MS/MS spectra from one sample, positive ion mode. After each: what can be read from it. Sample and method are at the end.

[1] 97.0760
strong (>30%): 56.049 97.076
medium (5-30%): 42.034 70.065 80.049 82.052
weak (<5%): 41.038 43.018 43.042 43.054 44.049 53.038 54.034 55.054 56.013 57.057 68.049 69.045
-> Composition C5H9N2+; not identified further. Confidence 1.00. Observed at 15.3 min. Energy setting: 35.
Peak assignments: 97.076 = C5H9N2+ (precursor); 80.049 = C5H6N+ loss of NH3; 70.065 = C4H8N+ loss of HCN; 69.045 = C3H5N2+ loss of C2H4; 68.049 = C4H6N+ loss of CH3N; 56.049 = C3H6N+ loss of C2H3N; 55.054 = C4H7+ loss of CH2N2; 54.034 = C3H4N+ loss of C2H5N; 53.038 = C4H5+ loss of CH4N2; 44.049 = C2H6N+ loss of C3H3N; 43.054 = C3H7+ loss of C2H2N2; 42.034 = C2H4N+ loss of C3H5N; 41.038 = C3H5+ loss of C2H4N2

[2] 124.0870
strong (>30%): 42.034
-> Composition C6H10N3+; not identified further. Confidence 0.99. Observed at 16.1 min. Energy setting: 35.
Peak assignments: 42.034 = C2H4N+ loss of C4H6N2
Chance of each structure for C6H9N3 [M+H]+: benzene-1,3,5-triamine, Nc1cc(N)cc(N)c1 0.30; 3,3'-Iminobispropanenitrile, N#CCCNCCC#N 0.11; benzene-1,2,4-triamine, Nc1ccc(N)c(N)c1 0.05; 2-amino-4,6-dimethylpyrimidine, Cc1cc(C)nc(N)n1 0.03; something else 0.51

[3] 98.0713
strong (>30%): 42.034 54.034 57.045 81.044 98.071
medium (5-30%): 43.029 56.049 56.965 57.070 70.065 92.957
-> Composition C4H8N3+; not identified further. Confidence 1.00. Observed at 15.4 min. Energy setting: 35.
Peak assignments: 98.071 = C4H8N3+ (precursor); 81.044 = C4H5N2+ loss of NH3; 57.045 = C2H5N2+ loss of C2H3N; 56.049 = C3H6N+ loss of CH2N2; 54.034 = C3H4N+ loss of CH4N2; 42.034 = C2H4N+ loss of C2H4N2

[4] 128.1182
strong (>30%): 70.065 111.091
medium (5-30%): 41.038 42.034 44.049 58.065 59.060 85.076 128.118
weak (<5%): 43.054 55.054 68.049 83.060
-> Likely formula C6H13N3 ([M+H]+, ion C6H14N3+). Confidence 0.98. Observed at 15.4 min. Energy setting: 35.
Peak assignments: 128.118 = C6H14N3+ (precursor); 111.091 = C6H11N2+ loss of NH3; 85.076 = C4H9N2+ loss of C2H5N; 70.065 = C4H8N+ loss of C2H6N2; 68.049 = C4H6N+ loss of C2H8N2; 59.060 = C2H7N2+ loss of C4H7N; 58.065 = C3H8N+ loss of C3H6N2; 44.049 = C2H6N+ loss of C4H8N2; 43.054 = C3H7+ loss of C3H7N3; 42.034 = C2H4N+ loss of C4H10N2; 41.038 = C3H5+ loss of C3H9N3

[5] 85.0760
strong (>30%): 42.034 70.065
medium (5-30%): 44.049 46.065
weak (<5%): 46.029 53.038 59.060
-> Composition C4H9N2+; not identified further. Confidence 0.96. Observed at 15.3 min. Energy setting: 35.
Peak assignments: 59.060 = C2H7N2+ loss of C2H2; 46.065 = C2H8N+ loss of C2HN; 44.049 = C2H6N+ loss of C2H3N; 42.034 = C2H4N+ loss of C2H5N

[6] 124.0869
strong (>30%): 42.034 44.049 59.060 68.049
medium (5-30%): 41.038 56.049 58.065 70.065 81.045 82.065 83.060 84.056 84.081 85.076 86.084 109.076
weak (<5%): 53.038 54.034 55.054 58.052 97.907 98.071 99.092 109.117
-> Composition C6H10N3+; not identified further. Confidence 0.98. Observed at 15.4 min. Energy setting: 35.
Peak assignments: 85.076 = C4H9N2+ loss of C2HN; 84.081 = C5H10N+ loss of CN2; 84.056 = C3H6N3+ loss of C3H4; 83.060 = C4H7N2+ loss of C2H3N; 82.065 = C5H8N+ loss of CH2N2; 81.045 = C4H5N2+ loss of C2H5N; 70.065 = C4H8N+ loss of C2H2N2; 68.049 = C4H6N+ loss of C2H4N2; 59.060 = C2H7N2+ loss of C4H3N; 58.065 = C3H8N+ loss of C3H2N2; 56.049 = C3H6N+ loss of C3H4N2; 44.049 = C2H6N+ loss of C4H4N2; 42.034 = C2H4N+ loss of C4H6N2; 41.038 = C3H5+ loss of C3H5N3

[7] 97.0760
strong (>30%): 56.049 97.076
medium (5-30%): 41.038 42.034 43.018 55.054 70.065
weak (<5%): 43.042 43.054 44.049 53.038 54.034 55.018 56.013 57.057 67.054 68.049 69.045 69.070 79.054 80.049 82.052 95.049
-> Composition C5H9N2+; not identified further. Confidence 1.00. Observed at 16.1 min. Energy setting: 35.
Peak assignments: 97.076 = C5H9N2+ (precursor); 80.049 = C5H6N+ loss of NH3; 70.065 = C4H8N+ loss of HCN; 69.045 = C3H5N2+ loss of C2H4; 68.049 = C4H6N+ loss of CH3N; 56.049 = C3H6N+ loss of C2H3N; 55.054 = C4H7+ loss of CH2N2; 54.034 = C3H4N+ loss of C2H5N; 53.038 = C4H5+ loss of CH4N2; 44.049 = C2H6N+ loss of C3H3N; 42.034 = C2H4N+ loss of C3H5N; 41.038 = C3H5+ loss of C2H4N2

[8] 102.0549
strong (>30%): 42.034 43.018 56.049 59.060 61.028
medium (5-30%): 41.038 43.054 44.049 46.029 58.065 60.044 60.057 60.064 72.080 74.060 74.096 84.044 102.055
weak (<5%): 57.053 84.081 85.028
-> Composition C4H8NO2+; not identified further. Confidence 1.00. Observed at 15.3 min. Energy setting: 35.
Peak assignments: 102.055 = C4H8NO2+ (precursor); 84.044 = C4H6NO+ loss of H2O; 74.060 = C3H8NO+ loss of CO; 61.028 = C2H5O2+ loss of C2H3N; 60.044 = C2H6NO+ loss of C2H2O; 58.065 = C3H8N+ loss of CO2; 56.049 = C3H6N+ loss of CH2O2; 46.029 = CH4NO+ loss of C3H4O; 44.049 = C2H6N+ loss of C2H2O2; 43.054 = C3H7+ loss of CHNO2; 43.018 = C2H3O+ loss of C2H5NO; 42.034 = C2H4N+ loss of C2H4O2; 41.038 = C3H5+ loss of CH3NO2

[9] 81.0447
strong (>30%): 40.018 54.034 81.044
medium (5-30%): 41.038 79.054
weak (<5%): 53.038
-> Composition C4H5N2+; not identified further. Confidence 1.00. Observed at 15.3 min. Energy setting: 35.
Peak assignments: 81.044 = C4H5N2+ (precursor); 54.034 = C3H4N+ loss of HCN; 41.038 = C3H5+ loss of CN2; 40.018 = C2H2N+ loss of C2H3N

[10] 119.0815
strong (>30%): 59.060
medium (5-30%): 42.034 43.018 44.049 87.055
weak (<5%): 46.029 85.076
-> Composition C4H11N2O2+; not identified further. Confidence 1.00. Observed at 15.4 min. Energy setting: 35.
Peak assignments: 87.055 = C3H7N2O+ loss of CH4O; 59.060 = C2H7N2+ loss of C2H4O2; 44.049 = C2H6N+ loss of C2H5NO2; 43.018 = C2H3O+ loss of C2H8N2O; 42.034 = C2H4N+ loss of C2H7NO2

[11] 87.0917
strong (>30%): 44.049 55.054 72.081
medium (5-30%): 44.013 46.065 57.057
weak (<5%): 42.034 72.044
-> Composition C4H11N2+; not identified further. Confidence 0.95. Observed at 15.3 min. Energy setting: 35.
Peak assignments: 46.065 = C2H8N+ loss of C2H3N; 44.049 = C2H6N+ loss of C2H5N

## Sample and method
Organism: Homo sapiens
Mass spectrometer: Thermo Orbitrap Fusion Lumos Tribrid
Health: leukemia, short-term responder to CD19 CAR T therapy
Method: HILIC positive mode
Material: CAR-T cells
Treatment: rapamycin (mTOR inhibitor)
Sample metadata: outcome: Short term responders
Data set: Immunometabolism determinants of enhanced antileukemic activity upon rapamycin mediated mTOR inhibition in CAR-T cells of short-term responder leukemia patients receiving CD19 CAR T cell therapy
